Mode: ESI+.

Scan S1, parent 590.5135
#1 [79.054]=11.4 = C6H7+
#2 [81.070]=100.0 = C6H9+
#3 [83.085]=14.3 = C6H11+
#4 [91.054]=16.8 = C7H7+
#5 [93.070]=19.9 = C7H9+
#6 [95.085]=70.6 = C7H11+
#7 [97.101]=15.2 = C7H13+
#8 [105.070]=30.0 = C8H9+
#9 [107.085]=16.9 = C8H11+
#10 [109.101]=33.9 = C8H13+
#11 [119.085]=30.2 = C9H11+
#12 [121.101]=16.1
#13 [123.117]=18.7 = C9H15+
#14 [131.085]=29.1 = C10H11+
#15 [133.101]=29.0
#16 [135.117]=16.8 = C10H15+
#17 [145.101]=25.5
#18 [147.116]=14.0 = C11H15+
#19 [159.117]=27.3 = C12H15+
#20 [173.132]=18.2 = C13H17+
#21 [175.148]=11.2 = C13H19+
#22 [231.211]=14.8 = C17H27+
#23 [257.226]=59.6 = C19H29+
#24 [274.252]=48.9 = C19H32N+
#25 [275.236]=23.0 = C19H31O+
#26 [280.263]=83.5 = C18H34NO+
#27 [536.480]=11.5 = C37H62NO+ (3 H2O lost)
#28 [554.492]=48.6 = C37H64NO2+ (2 H2O lost)
Result: Ion formula C37H68NO4+; adduct and structure open. Estimated probability 0.98. Observed at 12.1 min.

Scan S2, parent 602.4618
#1 [81.070]=5.7 = C6H9+
#2 [83.049]=4.0 = C5H7O+
#3 [95.085]=5.7 = C7H11+
#4 [101.060]=21.0 = C5H9O2+
#5 [111.044]=26.6 = C6H7O2+
#6 [129.054]=38.2 = C6H9O3+
#7 [147.065]=32.6 = C6H11O4+
#8 [171.137]=12.4 = C10H19O2+
#9 [215.127]=47.2 = C11H19O4+
#10 [283.262]=6.8 = C18H35O2+
#11 [327.252]=100.0 = C19H35O4+
Result: Likely formula C33H60O8 ([M+NH4]+, ion C33H64NO8+). Estimated probability 0.93. Observed at 12.2 min.
Possible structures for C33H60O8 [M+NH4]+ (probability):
  0.11 CCCCC(CC)COC(=O)CCCCC(=O)OCC(C)(C)COC(=O)CCCCC(=O)OCC(CC)CCCC (in silico)
  0.89 none of these

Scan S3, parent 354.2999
#1 [81.070]=13.7 = C6H9+
#2 [84.044]=12.8 = C4H6NO+
#3 [87.044]=11.0 = C4H7O2+
#4 [95.085]=20.5 = C7H11+
#5 [103.075]=65.1 = C5H11O2+
#6 [109.101]=7.9 = C8H13+
#7 [135.116]=4.5 = C10H15+
#8 [162.128]=10.4 = C11H16N+ (C10H24O3 lost)
#9 [168.174]=80.4 = C11H22N+ (C10H18O3 lost)
#10 [180.138]=20.4 = C11H18NO+ (C10H22O2 lost)
#11 [212.164]=100.0 = C12H22NO2+ (C9H18O lost)
#12 [354.299]=36.6 = C21H40NO3+ (precursor)
Result: Ion formula C21H40NO3+; adduct and structure open. Estimated probability 0.95. Observed at 12.2 min.

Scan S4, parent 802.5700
#1 [83.049]=9.1 = C5H7O+
#2 [86.096]=6.8 = C5H12N+
#3 [101.059]=23.4 = C5H9O2+
#4 [111.044]=38.1 = C6H7O2+
#5 [129.054]=36.6 = C6H9O3+
#6 [147.065]=24.7 = C6H11O4+
#7 [183.100]=4.1 = C10H15O3+
#8 [184.073]=54.1 = C5H15NO4P+
#9 [201.112]=46.6 = C10H17O4+
#10 [215.127]=20.3 = C11H19O4+
#11 [299.061]=6.8
#12 [313.236]=100.0 = C18H33O4+
#13 [327.252]=45.3 = C19H35O4+
#14 [415.233]=37.2
#15 [527.358]=26.9
#16 [802.562]=27.3
Result: The ion is best explained as C47H81NO7P+. Observed at 12.3 min.

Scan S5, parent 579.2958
#1 [282.278]=3.7
#2 [407.222]=9.8
#3 [421.238]=12.8
#4 [422.245]=7.9
#5 [476.217]=5.2
#6 [477.226]=8.7 = C30H29N4O2+ (C5H10O2 lost)
#7 [504.249]=5.0
#8 [508.282]=5.1
#9 [536.274]=5.0
#10 [547.269]=4.2 = C34H35N4O3+ (CH4O lost)
#11 [564.271]=86.4 = C34H36N4O4+•
#12 [579.295]=100.0 = C35H39N4O4+ (precursor)
Result: Likely formula C35H38N4O4 ([M+H]+, ion C35H39N4O4+). Class: Tetrapyrroles and derivatives. Estimated probability 0.95. Observed at 12.3 min.
Possible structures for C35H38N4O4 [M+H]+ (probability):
  0.13 CCC1=C(C)C2=NC1=CC1=C(C)C3=C(O)CC(=C4NC(=C(C)C5=NC(=C2)C(C(C)=O)=C5C)C(C)C4CCC(=O)OC)C3=N1
  0.06 CCC(O)=C1C2=NC(=C1C)C=C1NC(=C3CC(=O)C4=C(C)C(=CC5=NC(=C2)C(C)=C5CC)N=C34)C(CCC(=O)OC)C1C
  0.81 none of these

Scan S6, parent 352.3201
#1 [81.070]=65.3 = C6H9+
#2 [83.086]=16.0 = C6H11+
#3 [93.070]=8.6 = C7H9+
#4 [95.085]=78.4 = C7H11+
#5 [97.101]=7.2 = C7H13+
#6 [107.086]=8.4 = C8H11+
#7 [109.101]=41.8 = C8H13+
#8 [119.086]=4.6 = C9H11+
#9 [121.101]=20.2
#10 [123.116]=29.3 = C9H15+
#11 [133.101]=4.8
#12 [135.117]=9.5 = C10H15+
#13 [137.132]=9.0 = C10H17+
#14 [142.159]=5.7
#15 [149.133]=6.0 = C11H17+
#16 [163.147]=5.1 = C12H19+ (C10H23NO2 lost)
#17 [210.185]=4.3 = C13H24NO+ (C9H18O lost)
#18 [289.287]=6.5
#19 [317.282]=17.4 = C22H37O+ (H2O + NH3 lost)
#20 [335.294]=100.0 = C22H39O2+ (NH3 lost)
#21 [352.321]=30.9 = C22H42NO2+ (precursor)
Result: Ion formula C22H42NO2+; adduct and structure open. Estimated probability 1.00. Observed at 12.4 min.

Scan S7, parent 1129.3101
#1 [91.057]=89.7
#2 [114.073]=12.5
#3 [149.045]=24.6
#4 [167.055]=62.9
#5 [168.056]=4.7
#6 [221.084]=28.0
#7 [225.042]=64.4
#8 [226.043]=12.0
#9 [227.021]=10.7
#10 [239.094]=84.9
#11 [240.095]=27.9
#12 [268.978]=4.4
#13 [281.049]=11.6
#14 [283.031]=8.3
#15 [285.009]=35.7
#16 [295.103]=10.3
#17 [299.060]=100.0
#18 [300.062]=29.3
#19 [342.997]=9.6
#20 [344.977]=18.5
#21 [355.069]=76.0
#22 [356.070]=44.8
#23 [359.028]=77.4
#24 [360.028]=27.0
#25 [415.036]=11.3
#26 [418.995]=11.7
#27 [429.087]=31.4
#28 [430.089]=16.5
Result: Unassigned. Observed at 12.5 min.

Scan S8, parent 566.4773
#1 [81.070]=10.4 = C6H9+
#2 [83.085]=7.8 = C6H11+
#3 [90.055]=100.0 = C3H8NO2+
#4 [93.070]=4.6 = C7H9+
#5 [95.085]=8.0 = C7H11+
#6 [97.101]=6.6 = C7H13+
#7 [107.086]=6.9 = C8H11+
#8 [109.101]=7.9 = C8H13+
#9 [119.085]=4.4 = C9H11+
#10 [121.101]=10.3
#11 [123.117]=4.9 = C9H15+
#12 [135.116]=6.9 = C10H15+
#13 [149.132]=5.3 = C11H17+
#14 [219.210]=4.1 = C16H27+
#15 [266.248]=6.6 = C17H32NO+
#16 [282.275]=13.7
#17 [283.282]=16.2
#18 [294.242]=4.1 = C18H32NO2+
#19 [299.305]=4.7
#20 [310.305]=13.9
#21 [311.313]=17.2
#22 [326.268]=43.5 = C19H36NO3+
#23 [328.339]=5.7
#24 [344.279]=13.7 = C19H38NO4+
Result: Likely formula C34H63NO5 ([M+H]+, ion C34H64NO5+). Class: Carboxylic acids and derivatives. Estimated probability 0.94. Observed at 12.5 min.
Possible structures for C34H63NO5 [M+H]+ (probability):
  0.21 COC(=O)CNC(=O)CC(CCCCCCCCCCC(C)C)OC(=O)CCC=CCCCCCCCC(C)C (in silico)
  0.79 none of these

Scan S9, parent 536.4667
#1 [79.054]=4.9 = C6H7+
#2 [81.070]=11.6 = C6H9+
#3 [83.086]=5.9 = C6H11+
#4 [91.054]=5.8 = C7H7+
#5 [93.070]=9.0 = C7H9+
#6 [94.065]=9.6 = C6H8N+
#7 [95.085]=12.6 = C7H11+
#8 [97.101]=4.8 = C7H13+
#9 [105.070]=6.1 = C8H9+
#10 [107.085]=4.7 = C8H11+
#11 [109.101]=7.2 = C8H13+
#12 [119.085]=6.8 = C9H11+
#13 [121.101]=7.6
#14 [133.101]=5.9
#15 [135.117]=5.1 = C10H15+
#16 [238.216]=16.5 = C15H28NO+
#17 [245.226]=4.3 = C18H29+
#18 [250.252]=6.5 = C17H32N+
#19 [262.252]=100.0 = C18H32N+
#20 [276.268]=13.7 = C19H34N+
#21 [280.262]=16.2 = C18H34NO+
#22 [299.061]=4.0
#23 [454.440]=16.6 = C32H56N+ (CH6O4 lost)
#24 [470.434]=19.6 = C32H56NO+ (CH6O3 lost)
#25 [482.435]=18.2 = C33H56NO+ (3 H2O lost)
#26 [500.445]=11.8 = C33H58NO2+ (2 H2O lost)
#27 [518.455]=5.4 = C33H60NO3+ (H2O lost)
Result: Lipid Cer 33:3;O3 (C33H61NO4, [M+H]+); chains and positions are not fixed. Estimated probability 0.91. Observed at 12.7 min.

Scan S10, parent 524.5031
#1 [82.065]=5.1 = C5H8N+
#2 [250.252]=11.0 = C17H32N+
#3 [252.268]=9.2 = C17H34N+
#4 [264.268]=100.0 = C18H34N+
#5 [278.283]=23.7 = C19H36N+
#6 [282.278]=12.1 = C18H36NO+
#7 [506.492]=7.5 = C33H64NO2+ (H2O lost)
Result: ceramide; Cer 18:1;O2/15:0; C33H65NO3; [M+H]+. Observed at 12.9 min.

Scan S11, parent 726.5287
#1 [100.112]=6.2 = C6H14N+
#2 [144.101]=4.7 = C7H14NO2+
#3 [184.073]=8.2
#4 [236.148]=5.4 = C10H22NO5+
#5 [466.314]=4.5 = C26H44NO6+
#6 [496.363]=6.3 = C28H50NO6+
#7 [623.463]=13.5
#8 [639.458]=6.2 = C40H63O6+ (C4H9NO lost)
#9 [685.434]=100.0
#10 [726.529]=88.8 = C44H72NO7+ (precursor)
Result: Lipid: DGTS 34:7 (C44H71NO7, [M+H]+). Sum composition; the individual chains are not resolved. Observed at 13.0 min.

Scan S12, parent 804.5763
#1 [79.054]=6.4 = C6H7+
#2 [81.070]=8.0 = C6H9+
#3 [91.054]=10.6 = C7H7+
#4 [93.070]=7.5 = C7H9+
#5 [95.085]=9.0 = C7H11+
#6 [100.112]=10.4 = C6H14N+
#7 [105.070]=7.4 = C8H9+
#8 [109.101]=5.2 = C8H13+
#9 [117.070]=3.5 = C9H9+
#10 [119.085]=8.1 = C9H11+
#11 [121.101]=3.6
#12 [131.085]=4.0 = C10H11+
#13 [133.101]=4.8
#14 [144.102]=7.8 = C7H14NO2+
#15 [147.116]=4.5 = C11H15+
#16 [159.116]=4.3 = C12H15+
#17 [161.132]=10.1 = C12H17+
#18 [171.116]=3.3 = C13H15+
#19 [175.148]=5.7 = C13H19+
#20 [184.073]=13.2
#21 [211.205]=3.8 = C14H27O+
#22 [236.148]=4.9 = C10H22NO5+
#23 [241.195]=9.1 = C18H25+
#24 [259.205]=8.9 = C18H27O+
#25 [285.242]=26.7 = C17H33O3+
#26 [333.241]=6.3 = C21H33O3+
#27 [520.361]=7.8 = C30H50NO6+
#28 [804.576]=100.0 = C50H78NO7+ (precursor)
Result: Lipid: DGTS 40:10 (C50H77NO7, [M+H]+). Observed at 13.0 min.
